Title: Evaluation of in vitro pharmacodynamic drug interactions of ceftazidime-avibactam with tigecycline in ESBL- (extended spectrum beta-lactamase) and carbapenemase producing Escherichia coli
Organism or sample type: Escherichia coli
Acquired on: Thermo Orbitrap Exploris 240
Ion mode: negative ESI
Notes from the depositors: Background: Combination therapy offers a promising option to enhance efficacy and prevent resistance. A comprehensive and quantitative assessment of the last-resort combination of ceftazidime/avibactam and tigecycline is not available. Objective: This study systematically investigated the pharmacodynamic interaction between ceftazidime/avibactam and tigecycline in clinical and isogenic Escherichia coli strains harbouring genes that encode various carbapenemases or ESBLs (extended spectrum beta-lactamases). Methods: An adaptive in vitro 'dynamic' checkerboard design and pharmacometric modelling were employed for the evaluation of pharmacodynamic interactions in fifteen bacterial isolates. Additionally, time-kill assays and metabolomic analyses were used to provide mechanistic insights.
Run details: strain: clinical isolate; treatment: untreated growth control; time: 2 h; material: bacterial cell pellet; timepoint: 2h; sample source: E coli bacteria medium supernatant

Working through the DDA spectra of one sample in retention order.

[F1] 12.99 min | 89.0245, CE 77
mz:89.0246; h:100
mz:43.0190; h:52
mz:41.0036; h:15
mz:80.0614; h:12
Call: Composition C3H5O3-; not identified further. Estimated probability 1.00.
Peak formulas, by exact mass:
89.0246 C3H5O3- (precursor)
43.0190 C2H3O- loss of CH2O2
41.0036 C2HO- loss of CH4O2

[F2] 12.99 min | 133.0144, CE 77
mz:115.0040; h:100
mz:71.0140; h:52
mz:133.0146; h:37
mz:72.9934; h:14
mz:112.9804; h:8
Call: Composition C4H5O5-; not identified further. Likely class: Hydroxy acids and derivatives. Estimated probability 1.00.
Peak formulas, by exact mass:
133.0146 C4H5O5- (precursor)
115.0040 C4H3O4- loss of H2O
72.9934 C2HO3- loss of C2H4O2
71.0140 C3H3O2- loss of CH2O3

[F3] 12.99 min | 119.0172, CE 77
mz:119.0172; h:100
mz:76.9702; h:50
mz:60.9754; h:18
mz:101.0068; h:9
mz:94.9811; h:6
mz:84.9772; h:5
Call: Ion formula probably C4H7O2S-. Estimated probability 0.51.
Peak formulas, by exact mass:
119.0172 C4H7O2S- (precursor)
101.0068 C4H5OS- loss of H2O
76.9702 CHO2S- loss of C3H6
60.9754 CHOS- loss of C3H6O

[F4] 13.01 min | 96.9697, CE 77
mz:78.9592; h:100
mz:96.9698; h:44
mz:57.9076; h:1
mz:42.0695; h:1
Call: Composition H2O4P-; not identified further. Possibly formed in the source. Estimated probability 0.98.
Peak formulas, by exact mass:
96.9698 H2O4P- (precursor)
78.9592 O3P- loss of H2O

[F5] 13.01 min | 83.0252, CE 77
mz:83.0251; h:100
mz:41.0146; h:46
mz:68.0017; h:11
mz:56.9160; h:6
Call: Ion C3H3N2O-, likely [M-H]- of C3H4N2O; structure open. Estimated probability 0.98.
Chance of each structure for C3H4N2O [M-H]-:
0.29 N-cyanoacetamide, CC(=O)NC#N
0.71 other
Peak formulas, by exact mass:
83.0251 C3H3N2O- (precursor)
68.0017 C2N2O-•

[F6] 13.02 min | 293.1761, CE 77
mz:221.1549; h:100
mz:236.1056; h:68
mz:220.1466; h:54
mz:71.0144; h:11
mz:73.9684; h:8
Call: Formula only (level 4): ion C17H25O4-; adduct uncertain.
Peak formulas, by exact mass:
236.1056 C13H16O4-•
221.1549 C14H21O2- loss of C3H4O2
220.1466 C14H20O2-•
71.0144 C3H3O2-

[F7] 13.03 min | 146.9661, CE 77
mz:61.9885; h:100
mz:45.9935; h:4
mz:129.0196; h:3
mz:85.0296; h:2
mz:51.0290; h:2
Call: No confident match or formula.

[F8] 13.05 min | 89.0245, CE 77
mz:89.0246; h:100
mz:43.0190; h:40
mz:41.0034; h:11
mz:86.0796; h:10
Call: Composition C3H5O3-; not identified further. Estimated probability 1.00.
Peak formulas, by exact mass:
89.0246 C3H5O3- (precursor)
43.0190 C2H3O- loss of CH2O2
41.0034 C2HO- loss of CH4O2

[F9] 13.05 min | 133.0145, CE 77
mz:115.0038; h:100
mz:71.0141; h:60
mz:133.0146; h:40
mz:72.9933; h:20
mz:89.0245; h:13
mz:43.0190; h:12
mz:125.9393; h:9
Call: C4H6O5, seen as [M-H]-. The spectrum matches Malic acid, O=C(O)CC(O)C(=O)O (MSI level 2).
Peak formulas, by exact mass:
133.0146 C4H5O5- (precursor)
115.0038 C4H3O4- loss of H2O
89.0245 C3H5O3- loss of CO2
72.9933 C2HO3- loss of C2H4O2
71.0141 C3H3O2- loss of CH2O3
43.0190 C2H3O- loss of C2H2O4

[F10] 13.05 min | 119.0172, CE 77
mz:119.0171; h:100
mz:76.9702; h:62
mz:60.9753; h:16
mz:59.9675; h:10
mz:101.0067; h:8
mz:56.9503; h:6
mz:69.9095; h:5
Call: Ion formula probably C4H7O2S-. Likely class: Sulfonyls. Estimated probability 0.51.
Peak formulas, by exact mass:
119.0171 C4H7O2S- (precursor)
101.0067 C4H5OS- loss of H2O
76.9702 CHO2S- loss of C3H6
60.9753 CHOS- loss of C3H6O

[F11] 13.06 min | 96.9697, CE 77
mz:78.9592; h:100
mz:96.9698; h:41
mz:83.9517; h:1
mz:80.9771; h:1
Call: Composition H2O4P-; not identified further. Possibly formed in the source. Estimated probability 0.95.
Peak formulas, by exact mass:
96.9698 H2O4P- (precursor)
78.9592 O3P- loss of H2O

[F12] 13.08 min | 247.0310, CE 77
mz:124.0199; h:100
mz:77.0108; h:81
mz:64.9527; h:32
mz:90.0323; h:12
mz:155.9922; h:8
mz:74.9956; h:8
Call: Unknown.
